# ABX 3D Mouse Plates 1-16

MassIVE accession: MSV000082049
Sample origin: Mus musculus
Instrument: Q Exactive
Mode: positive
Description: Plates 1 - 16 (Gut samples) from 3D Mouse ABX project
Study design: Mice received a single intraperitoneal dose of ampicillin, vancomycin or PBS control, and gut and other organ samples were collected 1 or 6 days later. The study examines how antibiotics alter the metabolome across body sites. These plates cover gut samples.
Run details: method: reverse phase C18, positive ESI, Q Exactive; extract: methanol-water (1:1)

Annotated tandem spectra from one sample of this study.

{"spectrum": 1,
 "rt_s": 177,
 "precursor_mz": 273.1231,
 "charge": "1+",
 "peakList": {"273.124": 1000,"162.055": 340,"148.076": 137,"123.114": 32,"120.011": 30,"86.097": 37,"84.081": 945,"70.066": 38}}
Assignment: Composition C15H17N2O3+; not identified further. Estimated probability 0.97.
Peaks: 70.066 C4H8N+; 84.081 C5H10N+; 148.076 C9H10NO+; 162.055 C9H8NO2+; 273.124 C15H17N2O3+ precursor
Chance of each structure for C15H16N2O3 [M+H]+: N-(2-oxochromen-6-yl)piperidine-2-carboxamide, O=C(Nc1ccc2oc(=O)ccc2c1)C1CCCCN1, p=10%; other, p=90%

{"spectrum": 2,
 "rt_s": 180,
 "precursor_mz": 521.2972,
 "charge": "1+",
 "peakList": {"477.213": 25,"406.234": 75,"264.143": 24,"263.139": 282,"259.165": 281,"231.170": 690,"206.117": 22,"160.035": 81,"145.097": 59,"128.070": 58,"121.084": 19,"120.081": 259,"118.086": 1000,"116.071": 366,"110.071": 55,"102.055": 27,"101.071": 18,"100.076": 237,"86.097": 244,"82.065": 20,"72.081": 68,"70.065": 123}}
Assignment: C26H41N4O7+; most likely C26H40N4O7 as [M+H]+. No structure assigned. Class: Carboxylic acids and derivatives. Estimated probability 0.99.
Peaks: 70.065 C4H8N+; 72.081 C4H10N+; 86.097 C5H12N+; 100.076 C5H10NO+; 110.071 C5H8N3+; 116.071 C5H10NO2+; 118.086 C5H12NO2+; 120.081 C8H10N+; 128.070 C6H10NO2+; 145.097 C6H13N2O2+; 160.035 C4H6N3O4+; 231.170 C11H23N2O3+; 259.165 C12H23N2O4+; 263.139 C14H19N2O3+; 406.234 C21H32N3O5+

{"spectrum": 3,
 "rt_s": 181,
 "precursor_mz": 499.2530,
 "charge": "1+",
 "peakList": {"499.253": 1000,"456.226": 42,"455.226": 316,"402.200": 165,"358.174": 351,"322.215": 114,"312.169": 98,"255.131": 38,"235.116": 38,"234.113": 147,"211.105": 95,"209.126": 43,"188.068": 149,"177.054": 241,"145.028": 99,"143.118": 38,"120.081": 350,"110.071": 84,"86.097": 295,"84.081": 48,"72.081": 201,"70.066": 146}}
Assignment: C24H36N4NaO6+; most likely C24H36N4O6 as [M+Na]+. No structure assigned. Estimated probability 0.93.
Peaks: 70.066 C4H8N+; 72.081 C4H10N+; 84.081 C5H10N+; 86.097 C5H12N+; 110.071 C5H8N3+; 120.081 C8H10N+; 143.118 C7H15N2O+; 145.028 C9H5O2+; 177.054 C10H9O3+; 188.068 C9H11NNaO2+; 209.126 C9H18N2NaO2+; 211.105 C8H16N2NaO3+; 234.113 C13H16NO3+; 312.169 C16H23N3NaO2+; 322.215 C20H29NNaO+; 358.174 C17H25N3NaO4+; 402.200 C19H29N3NaO5+ (C5H7NO lost); 455.226 C22H32N4NaO5+ (C2H4O lost); 499.253 C24H36N4NaO6+ precursor
Chance of each structure for C24H36N4O6 [M+Na]+: CCC(C)C(N)C(=O)NC(C(=O)NC(Cc1ccccc1)C(=O)N1CCCC1C(=O)O)C(C)O (in silico), p=10%; CCC(C)C(NC(=O)C(N)C(C)O)C(=O)NC(Cc1ccccc1)C(=O)N1CCCC1C(=O)O (in silico), p=4%; other, p=86%

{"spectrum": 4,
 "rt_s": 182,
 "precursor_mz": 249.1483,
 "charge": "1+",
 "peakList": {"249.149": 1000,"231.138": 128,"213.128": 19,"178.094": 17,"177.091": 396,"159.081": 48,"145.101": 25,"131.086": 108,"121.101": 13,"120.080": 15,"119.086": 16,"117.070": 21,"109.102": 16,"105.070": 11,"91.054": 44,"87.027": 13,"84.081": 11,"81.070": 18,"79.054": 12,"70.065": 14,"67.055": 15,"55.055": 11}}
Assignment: Composition C15H21O3+; not identified further. Estimated probability 1.00.
Peaks: 81.070 C6H9+; 91.054 C7H7+; 117.070 C9H9+; 119.086 C9H11+; 131.086 C10H11+; 145.101 C11H13+; 159.081 C11H11O+ (C4H10O2 lost); 177.091 C11H13O2+ (C4H8O lost); 213.128 C15H17O+ (2 H2O lost); 231.138 C15H19O2+ (H2O lost); 249.149 C15H21O3+ precursor

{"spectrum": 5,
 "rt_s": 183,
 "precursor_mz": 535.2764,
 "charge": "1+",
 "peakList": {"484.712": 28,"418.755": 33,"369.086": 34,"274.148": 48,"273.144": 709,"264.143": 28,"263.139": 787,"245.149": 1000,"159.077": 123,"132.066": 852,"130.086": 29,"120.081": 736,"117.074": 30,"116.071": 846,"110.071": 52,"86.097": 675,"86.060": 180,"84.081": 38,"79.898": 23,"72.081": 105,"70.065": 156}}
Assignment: C26H39N4O8+; most likely C26H38N4O8 as [M+H]+. No structure assigned. Estimated probability 0.94.
Peaks: 70.065 C4H8N+; 72.081 C4H10N+; 86.060 C4H8NO+; 86.097 C5H12N+; 110.071 C5H8N3+; 116.071 C5H10NO2+; 120.081 C8H10N+; 132.066 C5H10NO3+; 159.077 C6H11N2O3+; 245.149 C11H21N2O4+; 263.139 C14H19N2O3+; 273.144 C12H21N2O5+

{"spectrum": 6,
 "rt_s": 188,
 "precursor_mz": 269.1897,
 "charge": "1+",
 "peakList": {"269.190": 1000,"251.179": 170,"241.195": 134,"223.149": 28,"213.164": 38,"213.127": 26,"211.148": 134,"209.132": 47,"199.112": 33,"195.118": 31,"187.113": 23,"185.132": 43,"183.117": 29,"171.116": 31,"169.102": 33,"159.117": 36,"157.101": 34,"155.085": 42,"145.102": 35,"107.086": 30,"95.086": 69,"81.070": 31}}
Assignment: Composition C19H25O+; not identified further. Estimated probability 1.00.
Peaks: 81.070 C6H9+; 95.086 C7H11+; 107.086 C8H11+; 145.102 C11H13+; 155.085 C12H11+; 157.101 C12H13+; 159.117 C12H15+; 169.102 C13H13+; 171.116 C13H15+ (C6H10O lost); 183.117 C14H15+ (C5H10O lost); 185.132 C14H17+ (C5H8O lost); 187.113 C13H15O+ (C6H10 lost); 195.118 C15H15+ (C4H10O lost); 199.112 C14H15O+ (C5H10 lost); 209.132 C16H17+ (C3H8O lost); 211.148 C16H19+ (C3H6O lost); 213.127 C15H17O+ (C4H8 lost); 213.164 C16H21+ (C3H4O lost); 223.149 C17H19+ (C2H6O lost); 241.195 C18H25+ (CO lost); 251.179 C19H23+ (H2O lost); 269.190 C19H25O+ precursor

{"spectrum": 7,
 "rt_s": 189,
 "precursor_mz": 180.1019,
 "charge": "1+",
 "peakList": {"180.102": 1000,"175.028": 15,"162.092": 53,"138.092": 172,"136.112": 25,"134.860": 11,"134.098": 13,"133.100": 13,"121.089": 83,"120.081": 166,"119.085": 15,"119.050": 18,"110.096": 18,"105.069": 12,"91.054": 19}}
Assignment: Composition C10H14NO2+; not identified further. Estimated probability 0.99.
Peaks: 91.054 C7H7+ (C3H7NO2 lost); 105.069 C8H9+ (C2H5NO2 lost); 110.096 C7H12N+ (C3H2O2 lost); 119.050 C8H7O+ (C2H7NO lost); 119.085 C9H11+ (CH3NO2 lost); 120.081 C8H10N+ (C2H4O2 lost); 121.089 C8H11N+•; 136.112 C9H14N+ (CO2 lost); 138.092 C8H12NO+ (C2H2O lost); 162.092 C10H12NO+ (H2O lost); 180.102 C10H14NO2+ precursor

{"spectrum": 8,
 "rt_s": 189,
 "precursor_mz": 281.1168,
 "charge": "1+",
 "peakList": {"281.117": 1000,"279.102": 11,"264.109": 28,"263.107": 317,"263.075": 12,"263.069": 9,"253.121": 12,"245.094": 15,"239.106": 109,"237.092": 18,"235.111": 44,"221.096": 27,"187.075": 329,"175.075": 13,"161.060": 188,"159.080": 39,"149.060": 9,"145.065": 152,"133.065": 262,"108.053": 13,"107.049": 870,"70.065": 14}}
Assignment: Composition C18H17O3+; not identified further. Estimated probability 1.00.
Peaks: 107.049 C7H7O+; 133.065 C9H9O+; 145.065 C10H9O+; 159.080 C11H11O+; 161.060 C10H9O2+; 187.075 C12H11O2+ (C6H6O lost); 235.111 C17H15O+ (CH2O2 lost); 239.106 C16H15O2+ (C2H2O lost); 263.107 C18H15O2+ (H2O lost); 281.117 C18H17O3+ precursor

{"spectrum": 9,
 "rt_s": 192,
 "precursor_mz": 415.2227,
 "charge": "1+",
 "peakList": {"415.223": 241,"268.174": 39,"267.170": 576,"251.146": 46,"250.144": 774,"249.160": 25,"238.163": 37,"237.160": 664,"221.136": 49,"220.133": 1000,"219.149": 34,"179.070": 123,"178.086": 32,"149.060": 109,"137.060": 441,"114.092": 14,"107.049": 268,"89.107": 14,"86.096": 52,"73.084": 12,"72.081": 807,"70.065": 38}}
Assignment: C23H31N2O5+; most likely C23H30N2O5 as [M+H]+. No structure assigned. Class: Phenols. Estimated probability 0.98.
Peaks: 72.081 C4H10N+; 86.096 C5H12N+; 107.049 C7H7O+; 137.060 C8H9O2+; 149.060 C9H9O2+; 179.070 C10H11O3+; 220.133 C13H18NO2+; 237.160 C13H21N2O2+; 250.144 C14H20NO3+; 267.170 C14H23N2O3+; 415.223 C23H31N2O5+ precursor
Chance of each structure for C23H30N2O5 [M+H]+: COc1cc(CCC(=O)NCCCCNC(=O)CCc2ccc(O)cc2)ccc1O (in silico), p=20%; other, p=80%

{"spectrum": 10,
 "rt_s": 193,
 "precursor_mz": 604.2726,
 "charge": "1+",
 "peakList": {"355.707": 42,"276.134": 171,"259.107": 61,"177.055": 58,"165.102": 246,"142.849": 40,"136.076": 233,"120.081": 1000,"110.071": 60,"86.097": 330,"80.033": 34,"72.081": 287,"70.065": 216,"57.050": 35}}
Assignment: C32H38N5O7+; most likely C32H37N5O7 as [M+H]+. No structure assigned. Class: Polypeptides. Estimated probability 0.99.
Peaks: 70.065 C4H8N+; 72.081 C4H10N+; 86.097 C5H12N+; 110.071 C5H8N3+; 120.081 C8H10N+; 136.076 C8H10NO+; 165.102 C9H13N2O+; 177.055 C10H9O3+; 276.134 C14H18N3O3+
Chance of each structure for C32H37N5O7 [M+H]+: NC(=O)CCC(NC(=O)C(N)Cc1ccccc1)C(=O)NC(Cc1ccc(O)cc1)C(=O)NC(Cc1ccccc1)C(=O)O (in silico), p=22%; other, p=78%

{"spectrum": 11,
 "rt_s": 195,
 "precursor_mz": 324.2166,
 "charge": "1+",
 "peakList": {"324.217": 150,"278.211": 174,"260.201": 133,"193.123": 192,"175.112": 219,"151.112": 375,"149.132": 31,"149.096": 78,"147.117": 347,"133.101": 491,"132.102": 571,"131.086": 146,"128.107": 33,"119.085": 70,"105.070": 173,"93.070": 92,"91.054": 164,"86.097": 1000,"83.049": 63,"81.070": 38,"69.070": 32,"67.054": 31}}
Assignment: JA-L-Ile, C18H29NO4, [M+H]+, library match (level 2). SMILES CCC=CCC1C(=O)CCC1CC(=O)NC(C(=O)O)C(C)CC Regioisomers cannot be ruled out by MS2. Belongs to Organic acids and derivatives > Carboxylic acids and derivatives.
Peaks: 67.054 C5H7+; 69.070 C5H9+; 81.070 C6H9+; 83.049 C5H7O+; 86.097 C5H12N+; 91.054 C7H7+; 93.070 C7H9+; 105.070 C8H9+; 119.085 C9H11+; 128.107 C7H14NO+; 131.086 C10H11+; 132.102 C6H14NO2+; 133.101 C10H13+; 147.117 C11H15+; 149.096 C10H13O+; 151.112 C10H15O+; 175.112 C12H15O+; 193.123 C12H17O2+; 260.201 C17H26NO+ (CH2O2 + H2O lost); 278.211 C17H28NO2+ (CH2O2 lost); 324.217 C18H30NO4+ precursor

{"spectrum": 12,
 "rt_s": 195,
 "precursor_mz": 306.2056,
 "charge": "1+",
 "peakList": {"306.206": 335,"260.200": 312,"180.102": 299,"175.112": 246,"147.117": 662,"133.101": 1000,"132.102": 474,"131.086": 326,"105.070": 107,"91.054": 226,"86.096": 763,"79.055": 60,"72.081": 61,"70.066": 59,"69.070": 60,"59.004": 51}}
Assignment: Composition C18H28NO3+; not identified further. Class: Carboxylic acids and derivatives. Estimated probability 1.00.
Peaks: 69.070 C5H9+; 70.066 C4H8N+; 72.081 C4H10N+; 79.055 C6H7+; 86.096 C5H12N+; 91.054 C7H7+; 105.070 C8H9+; 131.086 C10H11+; 132.102 C6H14NO2+; 133.101 C10H13+; 147.117 C11H15+; 175.112 C12H15O+; 180.102 C10H14NO2+; 260.200 C17H26NO+ (CH2O2 lost); 306.206 C18H28NO3+ precursor

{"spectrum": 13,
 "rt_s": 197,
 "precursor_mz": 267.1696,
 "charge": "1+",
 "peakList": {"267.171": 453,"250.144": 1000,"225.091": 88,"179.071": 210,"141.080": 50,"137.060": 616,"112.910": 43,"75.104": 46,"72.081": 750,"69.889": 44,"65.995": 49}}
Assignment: Composition C14H23N2O3+; not identified further. Class: Phenols. Estimated probability 1.00.
Peaks: 72.081 C4H10N+; 137.060 C8H9O2+; 179.071 C10H11O3+ (C4H12N2 lost); 250.144 C14H20NO3+ (NH3 lost); 267.171 C14H23N2O3+ precursor

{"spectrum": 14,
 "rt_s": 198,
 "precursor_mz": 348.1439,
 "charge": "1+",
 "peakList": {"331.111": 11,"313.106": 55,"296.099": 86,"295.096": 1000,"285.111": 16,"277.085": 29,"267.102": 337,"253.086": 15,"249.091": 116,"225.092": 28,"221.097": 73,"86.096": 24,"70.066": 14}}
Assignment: Composition C18H22NO6+; not identified further. Estimated probability 0.99.
Peaks: 221.097 C16H13O+; 249.091 C17H13O2+ (CH9NO4 lost); 267.102 C17H15O3+ (CH7NO3 lost); 295.096 C18H15O4+ (2 H2O + NH3 lost); 313.106 C18H17O5+ (H2O + NH3 lost)

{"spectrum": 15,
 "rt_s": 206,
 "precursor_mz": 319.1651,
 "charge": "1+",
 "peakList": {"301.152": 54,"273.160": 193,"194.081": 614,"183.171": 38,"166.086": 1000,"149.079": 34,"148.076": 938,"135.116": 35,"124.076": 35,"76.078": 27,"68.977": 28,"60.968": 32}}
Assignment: C17H23N2O4+; most likely C17H22N2O4 as [M+H]+. No structure assigned. Estimated probability 0.95.
Peaks: 148.076 C9H10NO+; 166.086 C9H12NO2+; 194.081 C10H12NO3+; 273.160 C16H21N2O2+ (CH2O2 lost)

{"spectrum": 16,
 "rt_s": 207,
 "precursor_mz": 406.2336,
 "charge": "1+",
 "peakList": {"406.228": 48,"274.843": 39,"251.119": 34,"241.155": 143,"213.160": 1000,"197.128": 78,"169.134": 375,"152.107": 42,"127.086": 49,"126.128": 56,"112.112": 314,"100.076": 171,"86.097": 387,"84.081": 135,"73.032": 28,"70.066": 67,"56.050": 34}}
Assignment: C21H32N3O5+; most likely C21H31N3O5 as [M+H]+. No structure assigned. Estimated probability 0.94.
Peaks: 70.066 C4H8N+; 84.081 C5H10N+; 86.097 C5H12N+; 100.076 C5H10NO+; 112.112 C7H14N+; 126.128 C8H16N+; 127.086 C6H11N2O+; 152.107 C9H14NO+; 169.134 C9H17N2O+; 197.128 C10H17N2O2+; 213.160 C11H21N2O2+; 241.155 C12H21N2O3+

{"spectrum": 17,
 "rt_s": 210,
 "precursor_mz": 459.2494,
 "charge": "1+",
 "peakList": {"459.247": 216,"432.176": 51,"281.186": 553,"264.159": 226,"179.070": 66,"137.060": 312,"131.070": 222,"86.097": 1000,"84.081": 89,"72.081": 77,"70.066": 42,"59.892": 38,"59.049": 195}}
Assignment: C25H35N2O6+; most likely C25H34N2O6 as [M+H]+. No structure assigned. Class: Phenols. Estimated probability 0.97.
Peaks: 59.049 C3H7O+; 70.066 C4H8N+; 72.081 C4H10N+; 84.081 C5H10N+; 86.097 C5H12N+; 131.070 C6H11O3+; 137.060 C8H9O2+; 179.070 C10H11O3+; 264.159 C15H22NO3+; 281.186 C15H25N2O3+; 459.247 C25H35N2O6+ precursor
Chance of each structure for C25H34N2O6 [M+H]+: COc1cc(CCC(=O)NCCCCCNC(=O)CCc2ccc(O)c(OC)c2)ccc1O (in silico), p=16%; COc1ccc(CCC(=O)NCCCCCNC(=O)CCc2ccc(OC)c(O)c2)cc1O (in silico), p=4%; other, p=80%

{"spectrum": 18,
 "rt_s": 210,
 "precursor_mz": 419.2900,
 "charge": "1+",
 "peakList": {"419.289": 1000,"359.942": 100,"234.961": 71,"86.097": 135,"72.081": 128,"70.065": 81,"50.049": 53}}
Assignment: Composition C24H39N2O4+; not identified further. Estimated probability 0.92.
Peaks: 70.065 C4H8N+; 72.081 C4H10N+; 86.097 C5H12N+; 419.289 C24H39N2O4+ precursor
Chance of each structure for C24H38N2O4 [M+H]+: CNCCCON=C1CCC2(C)C(C1)C(CO)C(=O)C1C3CCC(=O)C3(C)CCC12, p=16%; CC(C)(CN)ONC1=CC2C(CO)C(=O)C3C4CCC(=O)C4(C)CCC3C2(C)CC1, p=8%; other, p=76%

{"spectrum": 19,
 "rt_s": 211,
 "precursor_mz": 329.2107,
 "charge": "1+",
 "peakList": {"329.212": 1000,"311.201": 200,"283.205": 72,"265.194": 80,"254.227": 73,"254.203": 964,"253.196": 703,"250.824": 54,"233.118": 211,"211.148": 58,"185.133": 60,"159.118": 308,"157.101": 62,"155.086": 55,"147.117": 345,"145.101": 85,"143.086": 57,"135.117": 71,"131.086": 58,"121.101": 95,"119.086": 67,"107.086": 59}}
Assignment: Composition C21H29O3+; not identified further. Class: Steroids and steroid derivatives. Estimated probability 1.00.
Peaks: 107.086 C8H11+; 119.086 C9H11+; 121.101 C9H13+; 131.086 C10H11+; 135.117 C10H15+; 143.086 C11H11+; 145.101 C11H13+; 147.117 C11H15+; 155.086 C12H11+; 157.101 C12H13+; 159.118 C12H15+; 185.133 C14H17+; 211.148 C16H19+; 233.118 C14H17O3+ (C7H12 lost); 253.196 C19H25+ (C2H4O3 lost); 254.203 C19H26+•; 265.194 C20H25+ (CH2O2 + H2O lost); 283.205 C20H27O+ (CH2O2 lost); 311.201 C21H27O2+ (H2O lost); 329.212 C21H29O3+ precursor

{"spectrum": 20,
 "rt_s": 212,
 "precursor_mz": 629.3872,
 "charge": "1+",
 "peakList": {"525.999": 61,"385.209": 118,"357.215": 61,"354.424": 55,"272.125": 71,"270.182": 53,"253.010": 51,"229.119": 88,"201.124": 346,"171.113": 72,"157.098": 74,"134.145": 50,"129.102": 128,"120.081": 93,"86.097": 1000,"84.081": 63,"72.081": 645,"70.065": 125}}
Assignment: C29H53N6O9+; most likely C29H52N6O9 as [M+H]+. No structure assigned. Estimated probability 0.91.
Peaks: 70.065 C4H8N+; 72.081 C4H10N+; 84.081 C5H10N+; 86.097 C5H12N+; 120.081 C8H10N+; 129.102 C6H13N2O+; 171.113 C8H15N2O2+; 201.124 C9H17N2O3+; 229.119 C11H13N6+; 253.010 C9H5N2O7+; 270.182 C13H24N3O3+; 272.125 C11H18N3O5+; 385.209 C17H29N4O6+

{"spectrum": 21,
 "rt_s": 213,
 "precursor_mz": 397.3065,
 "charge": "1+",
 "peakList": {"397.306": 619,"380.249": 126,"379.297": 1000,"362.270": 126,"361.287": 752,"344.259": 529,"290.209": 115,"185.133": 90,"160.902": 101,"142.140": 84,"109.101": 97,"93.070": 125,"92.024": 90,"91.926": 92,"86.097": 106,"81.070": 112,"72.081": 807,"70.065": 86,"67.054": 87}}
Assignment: Composition C22H41N2O4+; not identified further. Class: Fatty Acyls. May be an in-source fragment. Estimated probability 1.00.
Peaks: 67.054 C5H7+; 70.065 C4H8N+; 72.081 C4H10N+; 81.070 C6H9+; 86.097 C5H12N+; 93.070 C7H9+; 109.101 C8H13+; 185.133 C14H17+; 344.259 C22H34NO2+ (2 H2O + NH3 lost); 362.270 C22H36NO3+ (H2O + NH3 lost); 379.297 C22H39N2O3+ (H2O lost); 397.306 C22H41N2O4+ precursor

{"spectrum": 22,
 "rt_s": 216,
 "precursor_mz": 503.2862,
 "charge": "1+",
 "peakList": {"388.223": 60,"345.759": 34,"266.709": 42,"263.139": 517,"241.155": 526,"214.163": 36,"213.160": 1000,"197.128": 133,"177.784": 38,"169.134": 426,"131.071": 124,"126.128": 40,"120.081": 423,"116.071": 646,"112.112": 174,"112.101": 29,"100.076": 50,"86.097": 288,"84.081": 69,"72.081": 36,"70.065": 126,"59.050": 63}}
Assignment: Composition C26H39N4O6+; not identified further. Estimated probability 0.96.
Peaks: 59.050 C3H7O+; 70.065 C4H8N+; 84.081 C5H10N+; 86.097 C5H12N+; 100.076 C5H10NO+; 112.112 C7H14N+; 116.071 C5H10NO2+; 120.081 C8H10N+; 126.128 C8H16N+; 131.071 C6H11O3+; 169.134 C9H17N2O+; 197.128 C10H17N2O2+; 213.160 C11H21N2O2+; 241.155 C12H21N2O3+; 263.139 C14H19N2O3+; 388.223 C21H30N3O4+

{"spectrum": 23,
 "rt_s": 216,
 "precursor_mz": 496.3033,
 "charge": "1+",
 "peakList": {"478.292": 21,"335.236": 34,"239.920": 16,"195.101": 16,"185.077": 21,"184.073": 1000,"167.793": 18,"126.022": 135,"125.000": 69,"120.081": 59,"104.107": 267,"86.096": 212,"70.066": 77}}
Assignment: Lipid PC 15:0 (C23H46NO8P, [M+H]+); chains and positions are not fixed. Estimated probability 0.93.
Peaks: 70.066 C4H8N+; 86.096 C5H12N+; 104.107 C5H14NO+; 120.081 C8H10N+; 125.000 C2H6O4P+; 184.073 C5H15NO4P+

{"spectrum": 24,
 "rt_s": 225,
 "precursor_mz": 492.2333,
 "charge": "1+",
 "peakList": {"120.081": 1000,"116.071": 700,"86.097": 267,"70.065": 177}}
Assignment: Composition C24H34N3O8+; not identified further. Class: Carboxylic acids and derivatives. Estimated probability 0.99.
Peaks: 70.065 C4H8N+; 86.097 C5H12N+; 116.071 C5H10NO2+; 120.081 C8H10N+

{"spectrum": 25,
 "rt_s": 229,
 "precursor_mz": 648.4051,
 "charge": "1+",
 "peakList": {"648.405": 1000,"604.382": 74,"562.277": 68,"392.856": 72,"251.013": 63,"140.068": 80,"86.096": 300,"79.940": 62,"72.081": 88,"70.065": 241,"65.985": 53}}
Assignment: C30H55N7NaO7+; most likely C30H55N7O7 as [M+Na]+. No structure assigned. Class: Carboxylic acids and derivatives. This ion alone may not settle the call. Estimated probability 0.92.
Peaks: 70.065 C4H8N+; 72.081 C4H10N+; 86.096 C5H12N+; 648.405 C30H55N7NaO7+ precursor
